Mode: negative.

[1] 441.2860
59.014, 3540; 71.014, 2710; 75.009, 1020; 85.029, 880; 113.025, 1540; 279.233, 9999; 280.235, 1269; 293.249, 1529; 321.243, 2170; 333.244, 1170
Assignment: Ion formula C24H41O7-; adduct and structure open. Estimated probability 1.00. Collision energy 27.5.
Peak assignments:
  59.014 = C2H3O2-
  71.014 = C3H3O2-
  75.009 = C2H3O3-
  85.029 = C4H5O2-
  113.025 = C5H5O3-
  279.233 = C18H31O2- (loss of C6H10O5)
  293.249 = C19H33O2- (loss of C5H8O5)
  321.243 = C20H33O3- (loss of C4H8O4)
  333.244 = C21H33O3- (loss of C3H8O4)

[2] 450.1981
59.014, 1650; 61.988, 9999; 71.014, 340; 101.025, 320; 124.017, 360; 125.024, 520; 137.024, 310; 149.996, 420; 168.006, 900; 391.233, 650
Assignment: Level 4: C19H32NO11-. Collision energy 27.5.
Peak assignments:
  59.014 = C2H3O2-
  125.024 = C6H5O3-

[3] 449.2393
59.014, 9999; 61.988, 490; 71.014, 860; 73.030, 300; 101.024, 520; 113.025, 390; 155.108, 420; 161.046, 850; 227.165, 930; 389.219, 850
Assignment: Ion formula C21H37O10-; adduct and structure open. Estimated probability 1.00. Collision energy 27.5.
Chance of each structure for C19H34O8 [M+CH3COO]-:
  7-Megastigmene-3,6,9-triol 9-glucoside, CC(C=CC1(O)C(C)CC(O)CC1(C)C)OC1OC(CO)C(O)C(O)C1O: 0.09
  Rehmaionoside B, CC(O)C=CC1(O)C(C)(C)CCCC1(C)OC1OC(CO)C(O)C(O)C1O: 0.04
  other: 0.87
Peak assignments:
  59.014 = C2H3O2-
  71.014 = C3H3O2-
  101.024 = C4H5O3-
  155.108 = C9H15O2-
  161.046 = C6H9O5-
  227.165 = C13H23O3-
  389.219 = C19H33O8- (loss of C2H4O2)

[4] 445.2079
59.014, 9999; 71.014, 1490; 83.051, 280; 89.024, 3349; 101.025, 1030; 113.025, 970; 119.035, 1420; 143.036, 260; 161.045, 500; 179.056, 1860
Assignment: C21H33O10-; most likely C21H34O10 as [M-H]-. No structure assigned. Likely class: Prenol lipids. Estimated probability 0.73. Collision energy 27.5.
Chance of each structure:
  CC(C=CC1(O)C(C)(C)CC(OC2OC(CO)C(O)C(O)C2O)CC1(C)O)=CC(=O)O as [M-H]-: 0.05
  CC(=O)C=CC=C1C(C)(C)CC(OC2OC(CO)C(O)C(O)C2O)CC1(C)O as [M+HCOO]-: 0.04
  CC(=CCC(COC1OC(CO)C(O)C(O)C1O)C(C)C(=O)O)CC1CC(C)C(=O)O1 as [M-H]-: 0.03
  other: 0.88
Peak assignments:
  59.014 = C2H3O2-
  71.014 = C3H3O2-
  89.024 = C3H5O3-
  101.025 = C4H5O3-
  113.025 = C5H5O3-
  119.035 = C4H7O4-
  161.045 = C6H9O5-
  179.056 = C6H11O6-

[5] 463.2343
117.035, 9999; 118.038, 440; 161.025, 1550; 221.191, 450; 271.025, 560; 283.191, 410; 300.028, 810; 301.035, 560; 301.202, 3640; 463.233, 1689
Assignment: Unassigned. Collision energy 27.5.

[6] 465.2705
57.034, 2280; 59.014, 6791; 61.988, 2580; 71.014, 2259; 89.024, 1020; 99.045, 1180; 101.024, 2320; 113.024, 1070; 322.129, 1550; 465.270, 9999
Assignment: Ion formula C22H41O10-; adduct and structure open. Estimated probability 0.99. Collision energy 27.5.
Peak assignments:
  57.034 = C3H5O-
  59.014 = C2H3O2-
  71.014 = C3H3O2-
  89.024 = C3H5O3-
  99.045 = C5H7O2-
  101.024 = C4H5O3-
  113.024 = C5H5O3-
  465.270 = C22H41O10- (precursor)

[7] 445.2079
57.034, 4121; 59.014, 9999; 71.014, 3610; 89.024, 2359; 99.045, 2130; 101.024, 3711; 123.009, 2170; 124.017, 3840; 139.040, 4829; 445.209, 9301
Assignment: C21H33O10-; most likely C21H34O10 as [M-H]-. No structure assigned. Estimated probability 0.84. Collision energy 27.5.
Peak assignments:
  57.034 = C3H5O-
  59.014 = C2H3O2-
  71.014 = C3H3O2-
  89.024 = C3H5O3-
  99.045 = C5H7O2-
  101.024 = C4H5O3-
  124.017 = C6H4O3-•
  139.040 = C7H7O3-
  445.209 = C21H33O10- (precursor)

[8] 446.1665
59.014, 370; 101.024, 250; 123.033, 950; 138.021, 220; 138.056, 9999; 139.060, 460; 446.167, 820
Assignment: C19H28NO11-; most likely C19H29NO11 as [M-H]-. No structure assigned. Estimated probability 1.00. Collision energy 27.5.
Peak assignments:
  138.056 = C7H8NO2-
  446.167 = C19H28NO11- (precursor)

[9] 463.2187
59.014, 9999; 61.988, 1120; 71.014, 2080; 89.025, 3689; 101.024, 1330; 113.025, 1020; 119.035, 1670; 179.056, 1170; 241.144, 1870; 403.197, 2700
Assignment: Ion formula C21H35O11-; adduct and structure open. Likely class: Prenol lipids. Estimated probability 0.99. Collision energy 27.5.
Peak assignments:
  59.014 = C2H3O2-
  71.014 = C3H3O2-
  89.025 = C3H5O3-
  101.024 = C4H5O3-
  113.025 = C5H5O3-
  119.035 = C4H7O4-
  179.056 = C6H11O6-
  241.144 = C13H21O4-
  403.197 = C19H31O9- (loss of C2H4O2)

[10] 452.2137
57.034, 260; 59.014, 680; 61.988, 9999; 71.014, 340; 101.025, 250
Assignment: Formula only (level 4): ion C19H34NO11-; adduct uncertain. Collision energy 27.5.
Peak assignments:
  59.014 = C2H3O2-

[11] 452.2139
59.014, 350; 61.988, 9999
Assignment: The ion is best explained as C19H34NO11-. Collision energy 27.5.

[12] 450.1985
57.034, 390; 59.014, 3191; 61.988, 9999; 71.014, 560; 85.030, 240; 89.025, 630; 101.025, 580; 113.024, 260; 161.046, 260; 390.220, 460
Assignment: Precursor ion composition C19H32NO11-; no structure assigned. Collision energy 27.5.
Peak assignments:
  59.014 = C2H3O2-
  71.014 = C3H3O2-
  89.025 = C3H5O3-
  101.025 = C4H5O3-

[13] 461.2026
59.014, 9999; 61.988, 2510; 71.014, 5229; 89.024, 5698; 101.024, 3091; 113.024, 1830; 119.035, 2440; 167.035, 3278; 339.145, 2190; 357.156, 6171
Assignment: Ion formula C21H33O11-; adduct and structure open. Estimated probability 1.00. Collision energy 27.5.
Peak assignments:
  59.014 = C2H3O2-
  71.014 = C3H3O2-
  89.024 = C3H5O3-
  101.024 = C4H5O3-
  113.024 = C5H5O3-
  119.035 = C4H7O4-
  167.035 = C8H7O4-
  357.156 = C17H25O8- (loss of C4H8O3)

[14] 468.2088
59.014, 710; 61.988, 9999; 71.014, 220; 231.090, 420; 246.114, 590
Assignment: Formula only (level 4): ion C19H34NO12-; adduct uncertain. Collision energy 27.5.
Peak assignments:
  59.014 = C2H3O2-
  246.114 = C14H16NO3-

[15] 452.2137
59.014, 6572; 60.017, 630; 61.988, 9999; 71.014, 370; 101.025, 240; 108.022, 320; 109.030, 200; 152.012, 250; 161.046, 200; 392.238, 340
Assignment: Precursor ion composition C19H34NO11-; no structure assigned. Collision energy 27.5.
Peak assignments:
  59.014 = C2H3O2-

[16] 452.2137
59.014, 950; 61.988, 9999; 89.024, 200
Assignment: Formula only (level 4): ion C19H34NO11-; adduct uncertain. Collision energy 27.5.
Peak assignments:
  59.014 = C2H3O2-

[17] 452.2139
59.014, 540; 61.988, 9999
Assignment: Precursor ion composition C19H34NO11-; no structure assigned. Collision energy 27.5.
Peak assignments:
  59.014 = C2H3O2-

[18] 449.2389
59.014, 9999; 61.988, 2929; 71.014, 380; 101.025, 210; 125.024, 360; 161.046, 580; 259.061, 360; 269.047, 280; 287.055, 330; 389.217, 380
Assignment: Ion formula C21H37O10-; adduct and structure open. Estimated probability 1.00. Collision energy 27.5.
Peak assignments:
  59.014 = C2H3O2-
  161.046 = C6H9O5-

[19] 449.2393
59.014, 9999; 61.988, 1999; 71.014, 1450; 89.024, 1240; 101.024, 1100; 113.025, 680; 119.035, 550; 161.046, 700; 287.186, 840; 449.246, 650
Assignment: Ion formula C21H37O10-; adduct and structure open. Estimated probability 1.00. Collision energy 27.5.
Peak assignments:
  59.014 = C2H3O2-
  71.014 = C3H3O2-
  89.024 = C3H5O3-
  101.024 = C4H5O3-
  113.025 = C5H5O3-
  119.035 = C4H7O4-
  161.046 = C6H9O5-
  287.186 = C15H27O5- (loss of C6H10O5)
  449.246 = C21H37O10- (precursor)

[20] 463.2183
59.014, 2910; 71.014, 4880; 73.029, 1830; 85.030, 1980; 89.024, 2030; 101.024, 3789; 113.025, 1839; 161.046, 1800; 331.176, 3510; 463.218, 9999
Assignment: C21H35O11-; most likely C21H36O11 as [M-H]-. No structure assigned. Likely class: Prenol lipids. Estimated probability 0.97. Collision energy 27.5.
Peak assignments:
  59.014 = C2H3O2-
  71.014 = C3H3O2-
  73.029 = C3H5O2-
  85.030 = C4H5O2-
  89.024 = C3H5O3-
  101.024 = C4H5O3-
  113.025 = C5H5O3-
  161.046 = C6H9O5-
  331.176 = C16H27O7- (loss of C5H8O4)
  463.218 = C21H35O11- (precursor)

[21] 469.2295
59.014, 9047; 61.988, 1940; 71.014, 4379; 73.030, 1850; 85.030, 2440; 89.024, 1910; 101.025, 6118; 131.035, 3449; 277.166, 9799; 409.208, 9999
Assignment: Ion formula C20H37O12-; adduct and structure open. Likely class: Fatty Acyls. Estimated probability 1.00. Collision energy 27.5.
Peak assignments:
  59.014 = C2H3O2-
  71.014 = C3H3O2-
  73.030 = C3H5O2-
  85.030 = C4H5O2-
  89.024 = C3H5O3-
  101.025 = C4H5O3-
  131.035 = C5H7O4-
  277.166 = C13H25O6- (loss of C7H12O6)
  409.208 = C18H33O10- (loss of C2H4O2)

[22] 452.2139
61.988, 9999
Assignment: The ion is best explained as C19H34NO11-. Collision energy 27.5.

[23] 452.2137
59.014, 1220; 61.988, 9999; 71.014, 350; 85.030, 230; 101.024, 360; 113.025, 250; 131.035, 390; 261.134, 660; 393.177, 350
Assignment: Formula only (level 4): ion C19H34NO11-; adduct uncertain. Collision energy 27.5.
Peak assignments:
  59.014 = C2H3O2-
  261.134 = C12H21O6- (loss of C7H13NO5)

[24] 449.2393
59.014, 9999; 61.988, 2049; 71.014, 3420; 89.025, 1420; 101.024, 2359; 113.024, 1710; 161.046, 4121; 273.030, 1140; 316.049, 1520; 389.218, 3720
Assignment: Ion formula C21H37O10-; adduct and structure open. Estimated probability 1.00. Collision energy 27.5.
Peak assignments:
  59.014 = C2H3O2-
  71.014 = C3H3O2-
  89.025 = C3H5O3-
  101.024 = C4H5O3-
  113.024 = C5H5O3-
  161.046 = C6H9O5-
  389.218 = C19H33O8- (loss of C2H4O2)

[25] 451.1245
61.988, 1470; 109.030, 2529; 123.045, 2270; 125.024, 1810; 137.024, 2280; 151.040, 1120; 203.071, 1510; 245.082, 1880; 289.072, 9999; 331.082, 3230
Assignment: Ion formula C21H23O11-; adduct and structure open. Likely class: Flavonoids. Estimated probability 1.00. Collision energy 27.5.
Peak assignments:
  109.030 = C6H5O2-
  123.045 = C7H7O2-
  125.024 = C6H5O3-
  137.024 = C7H5O3-
  151.040 = C8H7O3-
  203.071 = C12H11O3-
  245.082 = C14H13O4-
  289.072 = C15H13O6- (loss of C6H10O5)
  331.082 = C17H15O7- (loss of C4H8O4)

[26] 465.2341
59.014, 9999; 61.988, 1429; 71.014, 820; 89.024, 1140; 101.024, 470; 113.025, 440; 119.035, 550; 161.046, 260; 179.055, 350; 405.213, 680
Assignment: Ion formula C21H37O11-; adduct and structure open. Estimated probability 0.99. Collision energy 27.5.
Peak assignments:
  59.014 = C2H3O2-
  71.014 = C3H3O2-
  89.024 = C3H5O3-
  101.024 = C4H5O3-
  113.025 = C5H5O3-
  119.035 = C4H7O4-

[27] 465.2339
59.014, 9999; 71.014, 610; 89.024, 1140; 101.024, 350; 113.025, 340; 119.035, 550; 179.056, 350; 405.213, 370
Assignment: Ion formula C21H37O11-; adduct and structure open. Estimated probability 0.99. Collision energy 27.5.
Peak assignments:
  59.014 = C2H3O2-
  71.014 = C3H3O2-
  89.024 = C3H5O3-
  119.035 = C4H7O4-

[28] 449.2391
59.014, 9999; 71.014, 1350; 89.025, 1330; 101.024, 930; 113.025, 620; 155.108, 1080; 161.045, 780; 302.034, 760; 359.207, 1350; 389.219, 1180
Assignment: Ion formula C21H37O10-; adduct and structure open. Estimated probability 1.00. Collision energy 27.5.
Chance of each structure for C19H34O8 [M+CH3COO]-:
  7-Megastigmene-3,6,9-triol 9-glucoside, CC(C=CC1(O)C(C)CC(O)CC1(C)C)OC1OC(CO)C(O)C(O)C1O: 0.09
  Rehmaionoside B, CC(O)C=CC1(O)C(C)(C)CCCC1(C)OC1OC(CO)C(O)C(O)C1O: 0.04
  other: 0.87
Peak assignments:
  59.014 = C2H3O2-
  71.014 = C3H3O2-
  89.025 = C3H5O3-
  101.024 = C4H5O3-
  113.025 = C5H5O3-
  155.108 = C9H15O2-
  161.045 = C6H9O5-
  359.207 = C18H31O7- (loss of C3H6O3)
  389.219 = C19H33O8- (loss of C2H4O2)

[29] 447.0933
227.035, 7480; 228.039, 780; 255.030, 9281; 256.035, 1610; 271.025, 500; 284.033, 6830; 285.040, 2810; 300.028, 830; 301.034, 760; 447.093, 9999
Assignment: Putatively Kaempferol-3-O-glucoside (C21H20O11, [M-H]-): O1C(CO)C(O)C(O)C(O)C1Oc1c(-c2ccc(O)cc2)oc2cc(O)cc(O)c2c1=O Stereochemistry is not determined. Compound class: Flavonoids. Collision energy 27.5.
Peak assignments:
  227.035 = C13H7O4-
  284.033 = C15H8O6-•
  447.093 = C21H19O11- (precursor)

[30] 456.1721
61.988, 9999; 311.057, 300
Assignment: No confident match or formula. Collision energy 27.5.

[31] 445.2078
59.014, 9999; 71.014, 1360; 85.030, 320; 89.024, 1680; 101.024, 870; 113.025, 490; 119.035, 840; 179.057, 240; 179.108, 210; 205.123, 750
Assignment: C21H33O10-; most likely C21H34O10 as [M-H]-. No structure assigned. Likely class: Prenol lipids. Estimated probability 0.72. Collision energy 27.5.
Chance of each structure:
  CC(C=CC1(O)C(C)(C)CC(OC2OC(CO)C(O)C(O)C2O)CC1(C)O)=CC(=O)O as [M-H]-: 0.05
  CC(=O)C=CC=C1C(C)(C)CC(OC2OC(CO)C(O)C(O)C2O)CC1(C)O as [M+HCOO]-: 0.04
  CC(=CCC(COC1OC(CO)C(O)C(O)C1O)C(C)C(=O)O)CC1CC(C)C(=O)O1 as [M-H]-: 0.03
  other: 0.88
Peak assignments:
  59.014 = C2H3O2-
  71.014 = C3H3O2-
  89.024 = C3H5O3-
  101.024 = C4H5O3-
  113.025 = C5H5O3-
  119.035 = C4H7O4-
  205.123 = C13H17O2-

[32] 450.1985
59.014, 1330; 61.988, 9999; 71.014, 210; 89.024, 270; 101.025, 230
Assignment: The ion is best explained as C19H32NO11-. Collision energy 27.5.
Peak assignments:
  59.014 = C2H3O2-

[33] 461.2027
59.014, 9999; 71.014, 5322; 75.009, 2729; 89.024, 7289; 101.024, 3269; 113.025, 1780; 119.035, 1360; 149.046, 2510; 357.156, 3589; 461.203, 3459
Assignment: Ion formula C21H33O11-; adduct and structure open. Estimated probability 1.00. Collision energy 27.5.
Peak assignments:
  59.014 = C2H3O2-
  71.014 = C3H3O2-
  75.009 = C2H3O3-
  89.024 = C3H5O3-
  101.024 = C4H5O3-
  113.025 = C5H5O3-
  119.035 = C4H7O4-
  149.046 = C5H9O5-
  357.156 = C17H25O8- (loss of C4H8O3)
  461.203 = C21H33O11- (precursor)

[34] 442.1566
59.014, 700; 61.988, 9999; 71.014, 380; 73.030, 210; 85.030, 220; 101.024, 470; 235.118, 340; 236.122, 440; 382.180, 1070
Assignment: No annotation. Collision energy 27.5.

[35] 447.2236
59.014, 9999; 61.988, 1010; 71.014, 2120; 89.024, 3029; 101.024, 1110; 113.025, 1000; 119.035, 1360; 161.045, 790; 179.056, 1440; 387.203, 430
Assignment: Ion formula C21H35O10-; adduct and structure open. Likely class: Prenol lipids. Estimated probability 1.00. Collision energy 27.5.
Peak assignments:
  59.014 = C2H3O2-
  71.014 = C3H3O2-
  89.024 = C3H5O3-
  101.024 = C4H5O3-
  113.025 = C5H5O3-
  119.035 = C4H7O4-
  161.045 = C6H9O5-
  179.056 = C6H11O6-
  387.203 = C19H31O8- (loss of C2H4O2)

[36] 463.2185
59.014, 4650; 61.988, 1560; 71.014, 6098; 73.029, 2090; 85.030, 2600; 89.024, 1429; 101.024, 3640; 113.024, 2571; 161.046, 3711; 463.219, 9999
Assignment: Ion formula C21H35O11-; adduct and structure open. Likely class: Prenol lipids. Estimated probability 1.00. Collision energy 27.5.
Peak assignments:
  59.014 = C2H3O2-
  71.014 = C3H3O2-
  73.029 = C3H5O2-
  85.030 = C4H5O2-
  89.024 = C3H5O3-
  101.024 = C4H5O3-
  113.024 = C5H5O3-
  161.046 = C6H9O5-
  463.219 = C21H35O11- (precursor)

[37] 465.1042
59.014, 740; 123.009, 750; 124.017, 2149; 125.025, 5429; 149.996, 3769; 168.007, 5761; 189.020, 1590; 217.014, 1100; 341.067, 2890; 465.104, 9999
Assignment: C21H21O12-; most likely C21H22O12 as [M-H]-. No structure assigned. Estimated probability 0.96. Collision energy 27.5.
Peak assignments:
  59.014 = C2H3O2-
  124.017 = C6H4O3-•
  125.025 = C6H5O3-
  168.007 = C7H4O5-•
  341.067 = C18H13O7- (loss of C3H8O5)
  465.104 = C21H21O12- (precursor)

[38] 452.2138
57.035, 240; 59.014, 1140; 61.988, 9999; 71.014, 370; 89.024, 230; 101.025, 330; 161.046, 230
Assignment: The ion is best explained as C19H34NO11-. Collision energy 27.5.
Peak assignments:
  59.014 = C2H3O2-

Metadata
Species named by the depositors: Laurus nobilis
Mass spectrometer: Q Exactive
Project: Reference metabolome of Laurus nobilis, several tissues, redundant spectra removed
